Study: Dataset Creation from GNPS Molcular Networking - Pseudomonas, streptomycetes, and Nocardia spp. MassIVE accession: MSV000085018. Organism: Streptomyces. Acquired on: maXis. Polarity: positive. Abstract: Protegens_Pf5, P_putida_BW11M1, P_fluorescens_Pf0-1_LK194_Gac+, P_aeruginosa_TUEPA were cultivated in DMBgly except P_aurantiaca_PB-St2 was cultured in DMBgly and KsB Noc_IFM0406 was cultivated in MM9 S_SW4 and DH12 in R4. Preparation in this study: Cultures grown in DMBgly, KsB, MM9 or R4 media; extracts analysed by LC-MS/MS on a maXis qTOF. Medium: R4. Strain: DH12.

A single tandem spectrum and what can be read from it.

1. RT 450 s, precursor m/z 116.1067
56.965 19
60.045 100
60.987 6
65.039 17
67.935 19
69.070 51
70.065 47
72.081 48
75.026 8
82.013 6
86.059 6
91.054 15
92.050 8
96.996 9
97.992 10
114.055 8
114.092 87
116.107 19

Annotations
1 (116.1067): Composition C6H14NO+; not identified further.
Assigned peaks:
- m/z 60.045 C2H6NO+ (C4H8 lost)
- m/z 69.070 C5H9+ (CH5NO lost)
- m/z 70.065 C4H8N+ (C2H6O lost)
- m/z 72.081 C4H10N+ (C2H4O lost)
- m/z 86.059 C4H8NO+ (C2H6 lost)
- m/z 116.107 C6H14NO+ precursor
